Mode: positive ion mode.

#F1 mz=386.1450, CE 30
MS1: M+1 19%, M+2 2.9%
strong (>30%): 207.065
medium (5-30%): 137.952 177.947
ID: The ion is C17H24NO9+. Confidence 0.91. tR 5.4 min.
Annotated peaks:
  207.065 = C11H11O4+ (loss of C6H13NO5)

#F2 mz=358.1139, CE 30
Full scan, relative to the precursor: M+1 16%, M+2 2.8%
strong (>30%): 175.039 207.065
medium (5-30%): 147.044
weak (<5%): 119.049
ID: The ion is C15H20NO9+. Class: Cinnamic acids and derivatives. Confidence 0.99. tR 5.4 min.
Annotated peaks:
  207.065 = C11H11O4+ (loss of C4H9NO5)
  175.039 = C10H7O3+ (loss of C5H13NO6)
  147.044 = C9H7O2+

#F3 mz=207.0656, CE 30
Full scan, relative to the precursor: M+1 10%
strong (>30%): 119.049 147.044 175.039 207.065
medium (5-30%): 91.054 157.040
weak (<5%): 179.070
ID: The ion is C11H11O4+. Class: Cinnamic acids and derivatives. Confidence 1.00. tR 5.4 min.
Annotated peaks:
  207.065 = C11H11O4+ precursor
  179.070 = C10H11O3+ (loss of CO)
  175.039 = C10H7O3+ (loss of CH4O)
  147.044 = C9H7O2+ (loss of C2H4O2)
  119.049 = C8H7O+ (loss of C3H4O3)
  91.054 = C7H7+ (loss of C4H4O4)

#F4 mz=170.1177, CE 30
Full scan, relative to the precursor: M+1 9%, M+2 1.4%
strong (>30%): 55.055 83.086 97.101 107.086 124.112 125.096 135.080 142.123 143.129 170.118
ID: The ion is C9H16NO2+. Confidence 1.00. tR 5.4 min.
Annotated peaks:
  170.118 = C9H16NO2+ precursor
  142.123 = C8H16NO+ (loss of CO)
  135.080 = C9H11O+ (loss of H2O + NH3)
  125.096 = C8H13O+ (loss of CH3NO)
  124.112 = C8H14N+ (loss of CH2O2)
  107.086 = C8H11+ (loss of CH5NO2)
  97.101 = C7H13+ (loss of C2H3NO2)
  83.086 = C6H11+ (loss of C3H5NO2)
  55.055 = C4H7+ (loss of C5H9NO2)

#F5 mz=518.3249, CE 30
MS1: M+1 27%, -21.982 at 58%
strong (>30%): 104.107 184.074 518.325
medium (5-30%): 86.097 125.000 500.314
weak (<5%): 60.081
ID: Lipid: LPC 18:3 (C26H48NO7P, [M+H]+). tR 5.4 min.
Annotated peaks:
  518.325 = C26H49NO7P+ precursor
  500.314 = C26H47NO6P+ (loss of H2O)
  184.074 = C5H15NO4P+
  125.000 = C2H6O4P+
  104.107 = C5H14NO+
  86.097 = C5H12N+
  60.081 = C3H10N+

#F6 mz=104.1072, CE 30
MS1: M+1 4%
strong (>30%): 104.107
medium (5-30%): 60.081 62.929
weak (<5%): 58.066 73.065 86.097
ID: The ion is C5H14NO+. May be an in-source fragment. Confidence 1.00. tR 5.4 min.
Annotated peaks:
  104.107 = C5H14NO+ precursor
  73.065 = C4H9O+ (loss of CH5N)
  60.081 = C3H10N+ (loss of C2H4O)
  58.066 = C3H8N+ (loss of C2H6O)

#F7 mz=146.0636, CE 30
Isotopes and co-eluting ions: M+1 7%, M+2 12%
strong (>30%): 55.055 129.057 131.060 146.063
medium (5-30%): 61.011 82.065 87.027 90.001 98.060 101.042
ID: The ion is C6H12NOS+. Confidence 0.98. tR 5.4 min.
Structure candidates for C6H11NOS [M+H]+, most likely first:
  0.32 5-methylsulfinylpentyl nitrile, C[S+]([O-])CCCCC#N
  0.08 5,5-dimethyl-3-methylsulfanyl-4H-1,2-oxazole, CSC1=NOC(C)(C)C1
  0.60 other
Annotated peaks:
  146.063 = C6H12NOS+ precursor
  101.042 = C5H9S+ (loss of CH3NO)
  98.060 = C5H8NO+ (loss of CH4S)
  90.001 = C2H4NOS+ (loss of C4H8)
  87.027 = C4H7S+ (loss of C2H5NO)
  82.065 = C5H8N+ (loss of CH4OS)
  61.011 = C2H5S+ (loss of C4H7NO)
  55.055 = C4H7+ (loss of C2H5NOS)

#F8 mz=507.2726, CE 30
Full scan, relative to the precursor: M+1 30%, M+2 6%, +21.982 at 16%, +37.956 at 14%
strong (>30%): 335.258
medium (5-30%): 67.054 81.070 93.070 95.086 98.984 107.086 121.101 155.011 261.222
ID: Lipid LPG 18:3 (C24H43O9P, [M+H]+); chains and positions are not fixed. Confidence 0.90. tR 5.4 min.
Annotated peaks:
  335.258 = C21H35O3+ (loss of C3H9O6P)
  261.222 = C18H29O+
  155.011 = C3H8O5P+
  121.101 = C9H13+
  107.086 = C8H11+
  98.984 = H4O4P+
  95.086 = C7H11+
  93.070 = C7H9+
  81.070 = C6H9+
  67.054 = C5H7+

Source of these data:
Organism or sample type: Arabidopsis thaliana
Mass spectrometer: Thermo Q Exactive HF hybrid Orbitrap
Method: HILIC amide, positive mode
Material: plant tissue
Study: Arabidopsis Nit1 knockout metabolomics
